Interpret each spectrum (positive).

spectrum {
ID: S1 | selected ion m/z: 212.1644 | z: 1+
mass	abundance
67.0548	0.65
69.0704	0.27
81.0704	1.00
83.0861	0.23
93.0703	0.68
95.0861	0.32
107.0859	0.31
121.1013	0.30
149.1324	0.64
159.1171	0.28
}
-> Composition C12H22NO2+; not identified further. Eluted at 469 s.
Peak assignments: 159.1171 C12H15+ (loss of 2 H2O + NH3); 149.1324 C11H17+ (loss of CH5NO2); 121.1013 C9H13+ (loss of C3H9NO2); 107.0859 C8H11+ (loss of C4H11NO2); 95.0861 C7H11+ (loss of C5H11NO2); 93.0703 C7H9+ (loss of C5H13NO2); 83.0861 C6H11+ (loss of C6H11NO2); 81.0704 C6H9+ (loss of C6H13NO2); 69.0704 C5H9+ (loss of C7H13NO2); 67.0548 C5H7+ (loss of C7H15NO2)

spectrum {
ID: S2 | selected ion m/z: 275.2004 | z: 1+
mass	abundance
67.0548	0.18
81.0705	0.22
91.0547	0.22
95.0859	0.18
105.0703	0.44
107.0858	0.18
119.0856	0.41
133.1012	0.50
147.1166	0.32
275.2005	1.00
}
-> Composition C18H27O2+; not identified further. Likely class: Fatty Acyls. Eluted at 489 s.
Peak assignments: 275.2005 C18H27O2+ precursor; 147.1166 C11H15+ (loss of C7H12O2); 133.1012 C10H13+ (loss of C8H14O2); 119.0856 C9H11+ (loss of C9H16O2); 107.0858 C8H11+ (loss of C10H16O2); 105.0703 C8H9+ (loss of C10H18O2); 95.0859 C7H11+ (loss of C11H16O2); 91.0547 C7H7+ (loss of C11H20O2); 81.0705 C6H9+ (loss of C12H18O2); 67.0548 C5H7+

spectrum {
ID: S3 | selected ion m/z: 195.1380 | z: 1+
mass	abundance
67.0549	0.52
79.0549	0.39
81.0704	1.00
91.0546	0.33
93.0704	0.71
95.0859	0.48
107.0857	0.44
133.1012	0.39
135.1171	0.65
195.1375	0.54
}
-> Composition C12H19O2+; not identified further. Eluted at 483 s.
Peak assignments: 195.1375 C12H19O2+ precursor; 135.1171 C10H15+ (loss of C2H4O2); 133.1012 C10H13+ (loss of C2H6O2); 107.0857 C8H11+ (loss of C4H8O2); 95.0859 C7H11+ (loss of C5H8O2); 93.0704 C7H9+ (loss of C5H10O2); 91.0546 C7H7+ (loss of C5H12O2); 81.0704 C6H9+ (loss of C6H10O2); 79.0549 C6H7+ (loss of C6H12O2); 67.0549 C5H7+ (loss of C7H12O2)

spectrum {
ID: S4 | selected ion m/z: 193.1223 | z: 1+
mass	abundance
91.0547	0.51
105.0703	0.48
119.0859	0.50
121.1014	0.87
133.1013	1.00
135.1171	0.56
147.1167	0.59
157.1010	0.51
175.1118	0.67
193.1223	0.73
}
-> Composition C12H17O2+; not identified further. Eluted at 474 s.
Peak assignments: 193.1223 C12H17O2+ precursor; 175.1118 C12H15O+ (loss of H2O); 157.1010 C12H13+ (loss of 2 H2O); 147.1167 C11H15+ (loss of CH2O2); 135.1171 C10H15+ (loss of C2H2O2); 133.1013 C10H13+ (loss of C2H4O2); 121.1014 C9H13+ (loss of C3H4O2); 119.0859 C9H11+ (loss of C3H6O2); 105.0703 C8H9+ (loss of C4H8O2); 91.0547 C7H7+ (loss of C5H10O2)

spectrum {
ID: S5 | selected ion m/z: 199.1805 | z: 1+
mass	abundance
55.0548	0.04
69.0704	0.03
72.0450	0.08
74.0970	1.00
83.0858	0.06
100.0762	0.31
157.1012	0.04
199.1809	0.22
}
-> Likely formula C11H22N2O ([M+H]+, ion C11H23N2O+). Likely class: Organic carbonic acids and derivatives. Eluted at 497 s.
Peak assignments: 199.1809 C11H23N2O+ precursor; 100.0762 C5H10NO+ (loss of C6H13N); 83.0858 C6H11+ (loss of C5H12N2O); 74.0970 C4H12N+ (loss of C7H11NO); 72.0450 C3H6NO+ (loss of C8H17N)
Possible structures for C11H22N2O [M+H]+ (probability): 3-cyclohexyl-1,1-diethylurea, CCN(CC)C(=O)NC1CCCCC1: 0.20; other: 0.80

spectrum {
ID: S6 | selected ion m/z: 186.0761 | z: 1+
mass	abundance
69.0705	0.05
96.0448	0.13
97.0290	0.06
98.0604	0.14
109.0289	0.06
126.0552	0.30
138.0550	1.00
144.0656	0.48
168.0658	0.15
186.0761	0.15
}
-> Composition C8H12NO4+; not identified further. Likely class: Organooxygen compounds. Eluted at 476 s.
Peak assignments: 186.0761 C8H12NO4+ precursor; 168.0658 C8H10NO3+ (loss of H2O); 144.0656 C6H10NO3+ (loss of C2H2O); 138.0550 C7H8NO2+ (loss of CH4O2); 126.0552 C6H8NO2+ (loss of C2H4O2); 109.0289 C6H5O2+ (loss of C2H7NO2); 98.0604 C5H8NO+ (loss of C3H4O3); 97.0290 C5H5O2+ (loss of C3H7NO2); 96.0448 C5H6NO+ (loss of C3H6O3); 69.0705 C5H9+ (loss of C3H3NO4)

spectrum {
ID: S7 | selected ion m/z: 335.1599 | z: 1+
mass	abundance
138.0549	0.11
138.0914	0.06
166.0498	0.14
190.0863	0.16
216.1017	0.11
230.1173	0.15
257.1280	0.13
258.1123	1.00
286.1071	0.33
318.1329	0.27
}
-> Composition C17H23N2O5+; not identified further. Eluted at 489 s.
Peak assignments: 286.1071 C16H16NO4+ (loss of CH7NO); 258.1123 C15H16NO3+ (loss of C2H7NO2); 230.1173 C14H16NO2+ (loss of C3H7NO3); 216.1017 C13H14NO2+ (loss of C4H9NO3); 190.0863 C11H12NO2+ (loss of C6H11NO3); 166.0498 C8H8NO3+ (loss of C9H15NO2); 138.0914 C8H12NO+ (loss of C9H11NO4); 138.0549 C7H8NO2+ (loss of C10H15NO3)

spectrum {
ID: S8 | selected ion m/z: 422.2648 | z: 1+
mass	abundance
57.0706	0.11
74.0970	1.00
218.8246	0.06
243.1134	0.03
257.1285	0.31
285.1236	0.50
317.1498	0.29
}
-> Unassigned. Eluted at 481 s.

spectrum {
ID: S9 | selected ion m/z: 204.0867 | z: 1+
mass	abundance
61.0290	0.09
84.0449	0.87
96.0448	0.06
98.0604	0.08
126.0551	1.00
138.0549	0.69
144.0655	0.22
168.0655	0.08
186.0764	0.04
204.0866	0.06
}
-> Composition C8H14NO5+; not identified further. Likely class: Organooxygen compounds. Eluted at 477 s.
Peak assignments: 204.0866 C8H14NO5+ precursor; 168.0655 C8H10NO3+ (loss of 2 H2O); 144.0655 C6H10NO3+ (loss of C2H4O2); 138.0549 C7H8NO2+ (loss of CH6O3); 126.0551 C6H8NO2+ (loss of C2H6O3); 98.0604 C5H8NO+ (loss of C3H6O4); 96.0448 C5H6NO+ (loss of C3H8O4); 84.0449 C4H6NO+ (loss of C4H8O4); 61.0290 C2H5O2+ (loss of C6H9NO3)

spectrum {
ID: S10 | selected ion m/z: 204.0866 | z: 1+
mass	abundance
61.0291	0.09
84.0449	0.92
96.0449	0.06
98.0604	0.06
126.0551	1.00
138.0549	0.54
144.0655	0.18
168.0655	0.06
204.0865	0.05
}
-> Composition C8H14NO5+; not identified further. Likely class: Organooxygen compounds. Eluted at 471 s.
Peak assignments: 204.0865 C8H14NO5+ precursor; 168.0655 C8H10NO3+ (loss of 2 H2O); 144.0655 C6H10NO3+ (loss of C2H4O2); 138.0549 C7H8NO2+ (loss of CH6O3); 126.0551 C6H8NO2+ (loss of C2H6O3); 98.0604 C5H8NO+ (loss of C3H6O4); 96.0449 C5H6NO+ (loss of C3H8O4); 84.0449 C4H6NO+ (loss of C4H8O4); 61.0291 C2H5O2+ (loss of C6H9NO3)

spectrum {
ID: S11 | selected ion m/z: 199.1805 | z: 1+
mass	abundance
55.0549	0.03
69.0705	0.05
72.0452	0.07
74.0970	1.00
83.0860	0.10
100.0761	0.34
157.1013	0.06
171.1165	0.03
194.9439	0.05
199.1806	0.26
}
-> Likely formula C11H22N2O ([M+H]+, ion C11H23N2O+). Eluted at 492 s.
Peak assignments: 199.1806 C11H23N2O+ precursor; 100.0761 C5H10NO+ (loss of C6H13N); 83.0860 C6H11+ (loss of C5H12N2O); 74.0970 C4H12N+ (loss of C7H11NO); 72.0452 C3H6NO+ (loss of C8H17N); 69.0705 C5H9+ (loss of C6H14N2O)
Possible structures for C11H22N2O [M+H]+ (probability): 3-cyclohexyl-1,1-diethylurea, CCN(CC)C(=O)NC1CCCCC1: 0.20; other: 0.80

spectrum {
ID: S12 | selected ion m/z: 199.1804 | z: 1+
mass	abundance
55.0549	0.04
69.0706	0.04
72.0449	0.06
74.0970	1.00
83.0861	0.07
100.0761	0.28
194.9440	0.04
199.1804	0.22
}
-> Likely formula C11H22N2O ([M+H]+, ion C11H23N2O+). Eluted at 466 s.
Peak assignments: 199.1804 C11H23N2O+ precursor; 100.0761 C5H10NO+ (loss of C6H13N); 83.0861 C6H11+ (loss of C5H12N2O); 74.0970 C4H12N+ (loss of C7H11NO); 72.0449 C3H6NO+ (loss of C8H17N)
Possible structures for C11H22N2O [M+H]+ (probability): 3-cyclohexyl-1,1-diethylurea, CCN(CC)C(=O)NC1CCCCC1: 0.20; other: 0.80

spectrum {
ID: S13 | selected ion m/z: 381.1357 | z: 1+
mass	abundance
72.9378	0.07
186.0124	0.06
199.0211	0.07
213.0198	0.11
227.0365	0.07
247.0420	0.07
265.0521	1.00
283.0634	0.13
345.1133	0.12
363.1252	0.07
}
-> Not annotated. Eluted at 470 s.

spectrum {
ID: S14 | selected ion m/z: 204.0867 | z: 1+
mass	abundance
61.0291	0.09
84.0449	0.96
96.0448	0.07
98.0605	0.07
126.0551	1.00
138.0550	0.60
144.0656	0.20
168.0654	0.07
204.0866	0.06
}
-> Composition C8H14NO5+; not identified further. Likely class: Organooxygen compounds. Eluted at 488 s.
Peak assignments: 204.0866 C8H14NO5+ precursor; 168.0654 C8H10NO3+ (loss of 2 H2O); 144.0656 C6H10NO3+ (loss of C2H4O2); 138.0550 C7H8NO2+ (loss of CH6O3); 126.0551 C6H8NO2+ (loss of C2H6O3); 98.0605 C5H8NO+ (loss of C3H6O4); 96.0448 C5H6NO+ (loss of C3H8O4); 84.0449 C4H6NO+ (loss of C4H8O4); 61.0291 C2H5O2+ (loss of C6H9NO3)

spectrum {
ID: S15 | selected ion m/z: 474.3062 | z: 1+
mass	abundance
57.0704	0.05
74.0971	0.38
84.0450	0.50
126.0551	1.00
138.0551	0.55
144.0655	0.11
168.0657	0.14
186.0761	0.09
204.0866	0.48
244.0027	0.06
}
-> Composition C24H44NO8+; not identified further. Eluted at 472 s.
Peak assignments: 204.0866 C8H14NO5+; 186.0761 C8H12NO4+; 168.0657 C8H10NO3+; 144.0655 C6H10NO3+; 138.0551 C7H8NO2+; 126.0551 C6H8NO2+; 84.0450 C4H6NO+; 74.0971 C4H12N+; 57.0704 C4H9+

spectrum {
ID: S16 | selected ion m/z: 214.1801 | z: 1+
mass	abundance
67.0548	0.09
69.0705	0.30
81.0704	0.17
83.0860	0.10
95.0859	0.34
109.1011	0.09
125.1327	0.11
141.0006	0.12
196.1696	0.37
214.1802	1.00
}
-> Composition C12H24NO2+; not identified further. Eluted at 479 s.
Peak assignments: 214.1802 C12H24NO2+ precursor; 196.1696 C12H22NO+ (loss of H2O); 125.1327 C9H17+ (loss of C3H7NO2); 109.1011 C8H13+ (loss of C4H11NO2); 95.0859 C7H11+ (loss of C5H13NO2); 83.0860 C6H11+ (loss of C6H13NO2); 81.0704 C6H9+ (loss of C6H15NO2); 69.0705 C5H9+ (loss of C7H15NO2); 67.0548 C5H7+ (loss of C7H17NO2)

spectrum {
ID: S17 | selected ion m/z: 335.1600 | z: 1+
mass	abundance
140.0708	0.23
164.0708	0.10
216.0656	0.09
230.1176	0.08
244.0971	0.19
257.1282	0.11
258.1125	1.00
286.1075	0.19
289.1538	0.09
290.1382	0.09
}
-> Tentative composition C17H23N2O5+. Eluted at 482 s.
Peak assignments: 286.1075 C16H16NO4+ (loss of CH7NO); 258.1125 C15H16NO3+ (loss of C2H7NO2); 257.1282 C15H17N2O2+ (loss of C2H6O3); 244.0971 C14H14NO3+ (loss of C3H9NO2); 230.1176 C14H16NO2+ (loss of C3H7NO3); 216.0656 C12H10NO3+ (loss of C5H13NO2); 164.0708 C9H10NO2+ (loss of C8H13NO3); 140.0708 C7H10NO2+ (loss of C10H13NO3)

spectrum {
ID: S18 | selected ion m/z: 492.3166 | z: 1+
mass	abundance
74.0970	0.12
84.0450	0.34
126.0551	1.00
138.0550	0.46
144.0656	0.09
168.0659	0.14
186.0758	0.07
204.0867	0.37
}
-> Composition C24H46NO9+; not identified further. This ion alone may not settle the call. Eluted at 466 s.
Peak assignments: 204.0867 C8H14NO5+; 186.0758 C8H12NO4+; 168.0659 C8H10NO3+; 144.0656 C6H10NO3+; 138.0550 C7H8NO2+; 126.0551 C6H8NO2+; 84.0450 C4H6NO+; 74.0970 C4H12N+

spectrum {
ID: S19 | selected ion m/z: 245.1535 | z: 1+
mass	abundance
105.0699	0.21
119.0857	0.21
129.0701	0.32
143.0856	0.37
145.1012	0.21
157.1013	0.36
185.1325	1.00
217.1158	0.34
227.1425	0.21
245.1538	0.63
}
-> Composition C16H21O2+; not identified further. Eluted at 493 s.
Peak assignments: 245.1538 C16H21O2+ precursor; 185.1325 C14H17+ (loss of C2H4O2); 157.1013 C12H13+ (loss of C4H8O2); 145.1012 C11H13+ (loss of C5H8O2); 143.0856 C11H11+ (loss of C5H10O2); 129.0701 C10H9+ (loss of C6H12O2); 119.0857 C9H11+ (loss of C7H10O2); 105.0699 C8H9+ (loss of C8H12O2)

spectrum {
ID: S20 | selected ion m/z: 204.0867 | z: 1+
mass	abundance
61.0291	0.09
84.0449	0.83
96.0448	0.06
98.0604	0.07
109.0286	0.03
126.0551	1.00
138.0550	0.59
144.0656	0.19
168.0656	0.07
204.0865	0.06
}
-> Composition C8H14NO5+; not identified further. Likely class: Organooxygen compounds. Eluted at 493 s.
Peak assignments: 204.0865 C8H14NO5+ precursor; 168.0656 C8H10NO3+ (loss of 2 H2O); 144.0656 C6H10NO3+ (loss of C2H4O2); 138.0550 C7H8NO2+ (loss of CH6O3); 126.0551 C6H8NO2+ (loss of C2H6O3); 98.0604 C5H8NO+ (loss of C3H6O4); 96.0448 C5H6NO+ (loss of C3H8O4); 84.0449 C4H6NO+ (loss of C4H8O4); 61.0291 C2H5O2+ (loss of C6H9NO3)

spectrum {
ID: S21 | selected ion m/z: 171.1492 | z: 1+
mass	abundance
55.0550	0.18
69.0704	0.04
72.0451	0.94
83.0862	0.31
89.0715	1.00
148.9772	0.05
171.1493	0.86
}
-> Likely formula C9H18N2O ([M+H]+, ion C9H19N2O+). Eluted at 484 s.
Peak assignments: 171.1493 C9H19N2O+ precursor; 89.0715 C3H9N2O+ (loss of C6H10); 83.0862 C6H11+ (loss of C3H8N2O); 72.0451 C3H6NO+ (loss of C6H13N); 55.0550 C4H7+ (loss of C5H12N2O)
Possible structures for C9H18N2O [M+H]+ (probability): 3-Cyclohexyl-1,1-dimethylurea, CN(C)C(=O)NC1CCCCC1: 0.28; other: 0.72

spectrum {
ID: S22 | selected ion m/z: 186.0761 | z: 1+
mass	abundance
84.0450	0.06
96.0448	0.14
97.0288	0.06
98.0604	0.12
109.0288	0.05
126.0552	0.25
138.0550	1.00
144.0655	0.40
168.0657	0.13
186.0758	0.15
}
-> Composition C8H12NO4+; not identified further. Likely class: Organooxygen compounds. Eluted at 493 s.
Peak assignments: 186.0758 C8H12NO4+ precursor; 168.0657 C8H10NO3+ (loss of H2O); 144.0655 C6H10NO3+ (loss of C2H2O); 138.0550 C7H8NO2+ (loss of CH4O2); 126.0552 C6H8NO2+ (loss of C2H4O2); 109.0288 C6H5O2+ (loss of C2H7NO2); 98.0604 C5H8NO+ (loss of C3H4O3); 97.0288 C5H5O2+ (loss of C3H7NO2); 96.0448 C5H6NO+ (loss of C3H6O3); 84.0450 C4H6NO+ (loss of C4H6O3)
Possible structures (probability): N-acetylglucosamine, CC(=O)NC1C(O)OC(CO)C(O)C1O as [M+H-2H2O]+: 0.30; N-Acetyl-D-Mannosamine, CC(=O)NC(C=O)C(O)C(O)C(O)CO as [M+H-2H2O]+: 0.13; CC(=O)NC1C2OCC(O2)C(O)C1O as [M+H-H2O]+: 0.09; 2-Acetamidoglucal, CC(=O)NC1=COC(CO)C(O)C1O as [M+H-H2O]+: 0.08; CC(=O)NC1=CC(O)C(CO)OC1O as [M+H-H2O]+: 0.06; other: 0.34

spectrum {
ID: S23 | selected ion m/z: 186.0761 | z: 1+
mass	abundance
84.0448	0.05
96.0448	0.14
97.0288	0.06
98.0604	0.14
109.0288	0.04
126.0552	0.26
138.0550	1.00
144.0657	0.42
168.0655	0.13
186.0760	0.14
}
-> Composition C8H12NO4+; not identified further. Likely class: Organooxygen compounds. Eluted at 487 s.
Peak assignments: 186.0760 C8H12NO4+ precursor; 168.0655 C8H10NO3+ (loss of H2O); 144.0657 C6H10NO3+ (loss of C2H2O); 138.0550 C7H8NO2+ (loss of CH4O2); 126.0552 C6H8NO2+ (loss of C2H4O2); 109.0288 C6H5O2+ (loss of C2H7NO2); 98.0604 C5H8NO+ (loss of C3H4O3); 97.0288 C5H5O2+ (loss of C3H7NO2); 96.0448 C5H6NO+ (loss of C3H6O3); 84.0448 C4H6NO+ (loss of C4H6O3)
Possible structures (probability): N-acetylglucosamine, CC(=O)NC1C(O)OC(CO)C(O)C1O as [M+H-2H2O]+: 0.30; N-Acetyl-D-Mannosamine, CC(=O)NC(C=O)C(O)C(O)C(O)CO as [M+H-2H2O]+: 0.13; CC(=O)NC1C2OCC(O2)C(O)C1O as [M+H-H2O]+: 0.09; 2-Acetamidoglucal, CC(=O)NC1=COC(CO)C(O)C1O as [M+H-H2O]+: 0.08; CC(=O)NC1=CC(O)C(CO)OC1O as [M+H-H2O]+: 0.06; other: 0.34

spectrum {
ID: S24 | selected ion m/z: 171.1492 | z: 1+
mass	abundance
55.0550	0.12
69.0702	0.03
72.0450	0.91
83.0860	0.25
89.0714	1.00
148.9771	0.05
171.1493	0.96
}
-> Likely formula C9H18N2O ([M+H]+, ion C9H19N2O+). Eluted at 478 s.
Peak assignments: 171.1493 C9H19N2O+ precursor; 89.0714 C3H9N2O+ (loss of C6H10); 83.0860 C6H11+ (loss of C3H8N2O); 72.0450 C3H6NO+ (loss of C6H13N); 55.0550 C4H7+ (loss of C5H12N2O)
Possible structures for C9H18N2O [M+H]+ (probability): 3-Cyclohexyl-1,1-dimethylurea, CN(C)C(=O)NC1CCCCC1: 0.28; other: 0.72

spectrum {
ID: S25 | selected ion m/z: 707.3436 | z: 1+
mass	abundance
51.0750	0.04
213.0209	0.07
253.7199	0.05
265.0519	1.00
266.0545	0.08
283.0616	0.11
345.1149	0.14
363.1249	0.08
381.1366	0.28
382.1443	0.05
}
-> No annotation. Eluted at 471 s.

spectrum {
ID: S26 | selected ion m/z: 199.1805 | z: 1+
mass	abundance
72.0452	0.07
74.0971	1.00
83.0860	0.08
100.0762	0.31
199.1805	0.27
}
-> Likely formula C11H22N2O ([M+H]+, ion C11H23N2O+). Eluted at 479 s.
Peak assignments: 199.1805 C11H23N2O+ precursor; 100.0762 C5H10NO+ (loss of C6H13N); 83.0860 C6H11+ (loss of C5H12N2O); 74.0971 C4H12N+ (loss of C7H11NO); 72.0452 C3H6NO+ (loss of C8H17N)
Possible structures for C11H22N2O [M+H]+ (probability): 3-cyclohexyl-1,1-diethylurea, CCN(CC)C(=O)NC1CCCCC1: 0.20; other: 0.80

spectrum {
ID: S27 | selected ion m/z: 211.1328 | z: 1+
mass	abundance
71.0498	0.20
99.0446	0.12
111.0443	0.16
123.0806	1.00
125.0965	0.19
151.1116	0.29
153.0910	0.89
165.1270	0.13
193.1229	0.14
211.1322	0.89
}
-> Composition C12H19O3+; not identified further. Eluted at 475 s.
Peak assignments: 211.1322 C12H19O3+ precursor; 193.1229 C12H17O2+ (loss of H2O); 165.1270 C11H17O+ (loss of CH2O2); 153.0910 C9H13O2+ (loss of C3H6O); 151.1116 C10H15O+ (loss of C2H4O2); 125.0965 C8H13O+ (loss of C4H6O2); 123.0806 C8H11O+ (loss of C4H8O2); 111.0443 C6H7O2+ (loss of C6H12O); 99.0446 C5H7O2+ (loss of C7H12O); 71.0498 C4H7O+ (loss of C8H12O2)

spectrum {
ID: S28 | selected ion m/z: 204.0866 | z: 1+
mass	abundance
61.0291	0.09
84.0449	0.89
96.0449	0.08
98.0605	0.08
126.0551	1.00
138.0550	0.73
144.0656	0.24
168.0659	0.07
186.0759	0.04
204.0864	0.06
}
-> Composition C8H14NO5+; not identified further. Likely class: Organooxygen compounds. Eluted at 498 s.
Peak assignments: 204.0864 C8H14NO5+ precursor; 168.0659 C8H10NO3+ (loss of 2 H2O); 144.0656 C6H10NO3+ (loss of C2H4O2); 138.0550 C7H8NO2+ (loss of CH6O3); 126.0551 C6H8NO2+ (loss of C2H6O3); 98.0605 C5H8NO+ (loss of C3H6O4); 96.0449 C5H6NO+ (loss of C3H8O4); 84.0449 C4H6NO+ (loss of C4H8O4); 61.0291 C2H5O2+ (loss of C6H9NO3)

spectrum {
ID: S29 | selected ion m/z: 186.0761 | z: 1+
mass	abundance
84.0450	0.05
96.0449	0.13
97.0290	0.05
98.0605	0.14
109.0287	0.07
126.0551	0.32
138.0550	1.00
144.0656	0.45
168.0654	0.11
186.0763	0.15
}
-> Composition C8H12NO4+; not identified further. Likely class: Organooxygen compounds. Eluted at 470 s.
Peak assignments: 186.0763 C8H12NO4+ precursor; 168.0654 C8H10NO3+ (loss of H2O); 144.0656 C6H10NO3+ (loss of C2H2O); 138.0550 C7H8NO2+ (loss of CH4O2); 126.0551 C6H8NO2+ (loss of C2H4O2); 109.0287 C6H5O2+ (loss of C2H7NO2); 98.0605 C5H8NO+ (loss of C3H4O3); 97.0290 C5H5O2+ (loss of C3H7NO2); 96.0449 C5H6NO+ (loss of C3H6O3); 84.0450 C4H6NO+ (loss of C4H6O3)

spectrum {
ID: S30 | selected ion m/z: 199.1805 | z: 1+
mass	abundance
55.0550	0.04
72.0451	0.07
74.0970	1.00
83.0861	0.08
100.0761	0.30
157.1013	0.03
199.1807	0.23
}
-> Likely formula C11H22N2O ([M+H]+, ion C11H23N2O+). Likely class: Organic carbonic acids and derivatives. Eluted at 473 s.
Peak assignments: 199.1807 C11H23N2O+ precursor; 100.0761 C5H10NO+ (loss of C6H13N); 83.0861 C6H11+ (loss of C5H12N2O); 74.0970 C4H12N+ (loss of C7H11NO); 72.0451 C3H6NO+ (loss of C8H17N)
Possible structures for C11H22N2O [M+H]+ (probability): 3-cyclohexyl-1,1-diethylurea, CCN(CC)C(=O)NC1CCCCC1: 0.20; other: 0.80

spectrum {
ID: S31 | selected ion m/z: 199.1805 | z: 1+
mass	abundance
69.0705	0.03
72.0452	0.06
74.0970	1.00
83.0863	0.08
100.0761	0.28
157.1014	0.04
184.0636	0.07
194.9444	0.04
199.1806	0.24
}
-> Likely formula C11H22N2O ([M+H]+, ion C11H23N2O+). Likely class: Organic carbonic acids and derivatives. Eluted at 486 s.
Peak assignments: 199.1806 C11H23N2O+ precursor; 100.0761 C5H10NO+ (loss of C6H13N); 83.0863 C6H11+ (loss of C5H12N2O); 74.0970 C4H12N+ (loss of C7H11NO); 72.0452 C3H6NO+ (loss of C8H17N)
Possible structures for C11H22N2O [M+H]+ (probability): 3-cyclohexyl-1,1-diethylurea, CCN(CC)C(=O)NC1CCCCC1: 0.20; other: 0.80

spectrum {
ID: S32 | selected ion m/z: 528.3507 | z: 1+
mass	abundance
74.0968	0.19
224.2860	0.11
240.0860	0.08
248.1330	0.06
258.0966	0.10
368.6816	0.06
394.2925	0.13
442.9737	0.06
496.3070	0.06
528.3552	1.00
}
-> Not annotated. Eluted at 498 s.

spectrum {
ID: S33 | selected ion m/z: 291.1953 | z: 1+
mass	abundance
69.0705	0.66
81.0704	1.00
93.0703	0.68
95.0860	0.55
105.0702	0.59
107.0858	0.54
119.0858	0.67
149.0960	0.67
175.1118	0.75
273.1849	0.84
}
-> Composition C18H27O3+; not identified further. Eluted at 474 s.
Peak assignments: 273.1849 C18H25O2+ (loss of H2O); 175.1118 C12H15O+ (loss of C6H12O2); 149.0960 C10H13O+ (loss of C8H14O2); 119.0858 C9H11+ (loss of C9H16O3); 107.0858 C8H11+ (loss of C10H16O3); 105.0702 C8H9+ (loss of C10H18O3); 95.0860 C7H11+ (loss of C11H16O3); 93.0703 C7H9+ (loss of C11H18O3); 81.0704 C6H9+; 69.0705 C5H9+

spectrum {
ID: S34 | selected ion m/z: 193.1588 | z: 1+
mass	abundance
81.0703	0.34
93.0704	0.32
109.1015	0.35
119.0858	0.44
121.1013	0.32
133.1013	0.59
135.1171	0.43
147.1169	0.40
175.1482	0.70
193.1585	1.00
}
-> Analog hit: 12-Hydroxy lauric acid | O=C(O)CCCCCCCCCCCO | [M+H-2H2O]+ | delta +12.0000 | +C. That gives C13H21O+. The scaffold is a hypothesis. Eluted at 494 s.
Peak assignments: 193.1585 C13H21O+ precursor; 175.1482 C13H19+ (loss of H2O); 147.1169 C11H15+ (loss of C2H6O); 135.1171 C10H15+ (loss of C3H6O); 133.1013 C10H13+ (loss of C3H8O); 121.1013 C9H13+ (loss of C4H8O); 119.0858 C9H11+ (loss of C4H10O); 109.1015 C8H13+ (loss of C5H8O); 93.0704 C7H9+ (loss of C6H12O); 81.0703 C6H9+ (loss of C7H12O)

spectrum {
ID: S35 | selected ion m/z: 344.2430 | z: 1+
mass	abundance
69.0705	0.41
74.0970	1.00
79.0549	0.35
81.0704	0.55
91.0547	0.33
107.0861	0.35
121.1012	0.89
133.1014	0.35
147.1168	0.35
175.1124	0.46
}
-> Composition C18H34NO5+; not identified further. Eluted at 472 s.
Peak assignments: 175.1124 C12H15O+ (loss of C6H19NO4); 147.1168 C11H15+ (loss of C7H19NO5); 133.1014 C10H13+; 121.1012 C9H13+; 107.0861 C8H11+; 91.0547 C7H7+; 81.0704 C6H9+; 79.0549 C6H7+; 69.0705 C5H9+

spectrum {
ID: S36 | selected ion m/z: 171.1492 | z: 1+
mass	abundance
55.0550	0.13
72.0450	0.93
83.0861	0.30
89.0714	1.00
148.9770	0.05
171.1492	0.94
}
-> Likely formula C9H18N2O ([M+H]+, ion C9H19N2O+). Eluted at 490 s.
Peak assignments: 171.1492 C9H19N2O+ precursor; 89.0714 C3H9N2O+ (loss of C6H10); 83.0861 C6H11+ (loss of C3H8N2O); 72.0450 C3H6NO+ (loss of C6H13N); 55.0550 C4H7+ (loss of C5H12N2O)
Possible structures for C9H18N2O [M+H]+ (probability): 3-Cyclohexyl-1,1-dimethylurea, CN(C)C(=O)NC1CCCCC1: 0.28; other: 0.72

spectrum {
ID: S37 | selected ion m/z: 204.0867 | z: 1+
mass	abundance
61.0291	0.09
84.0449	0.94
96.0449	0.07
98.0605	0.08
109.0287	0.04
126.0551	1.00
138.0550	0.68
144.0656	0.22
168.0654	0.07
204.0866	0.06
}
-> Composition C8H14NO5+; not identified further. Eluted at 483 s.
Peak assignments: 204.0866 C8H14NO5+ precursor; 168.0654 C8H10NO3+ (loss of 2 H2O); 144.0656 C6H10NO3+ (loss of C2H4O2); 138.0550 C7H8NO2+ (loss of CH6O3); 126.0551 C6H8NO2+ (loss of C2H6O3); 98.0605 C5H8NO+ (loss of C3H6O4); 96.0449 C5H6NO+ (loss of C3H8O4); 84.0449 C4H6NO+ (loss of C4H8O4); 61.0291 C2H5O2+ (loss of C6H9NO3)

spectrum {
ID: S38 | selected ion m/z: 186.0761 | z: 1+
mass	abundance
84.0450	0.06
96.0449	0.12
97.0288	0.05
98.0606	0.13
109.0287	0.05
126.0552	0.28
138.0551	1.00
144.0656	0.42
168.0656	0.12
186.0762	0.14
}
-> Composition C8H12NO4+; not identified further. Likely class: Organooxygen compounds. Eluted at 482 s.
Peak assignments: 186.0762 C8H12NO4+ precursor; 168.0656 C8H10NO3+ (loss of H2O); 144.0656 C6H10NO3+ (loss of C2H2O); 138.0551 C7H8NO2+ (loss of CH4O2); 126.0552 C6H8NO2+ (loss of C2H4O2); 109.0287 C6H5O2+ (loss of C2H7NO2); 98.0606 C5H8NO+ (loss of C3H4O3); 97.0288 C5H5O2+ (loss of C3H7NO2); 96.0449 C5H6NO+ (loss of C3H6O3); 84.0450 C4H6NO+ (loss of C4H6O3)
Possible structures (probability): N-acetylglucosamine, CC(=O)NC1C(O)OC(CO)C(O)C1O as [M+H-2H2O]+: 0.30; N-Acetyl-D-Mannosamine, CC(=O)NC(C=O)C(O)C(O)C(O)CO as [M+H-2H2O]+: 0.13; CC(=O)NC1C2OCC(O2)C(O)C1O as [M+H-H2O]+: 0.09; 2-Acetamidoglucal, CC(=O)NC1=COC(CO)C(O)C1O as [M+H-H2O]+: 0.08; CC(=O)NC1=CC(O)C(CO)OC1O as [M+H-H2O]+: 0.06; other: 0.34

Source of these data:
Organism or sample type: Tolypothrix tenuis SAG 94.79
Mass spectrometer: Q Exactive HF
Setting: shaking flask culture
Material: culture supernatant
Extract: solid phase extraction
Study: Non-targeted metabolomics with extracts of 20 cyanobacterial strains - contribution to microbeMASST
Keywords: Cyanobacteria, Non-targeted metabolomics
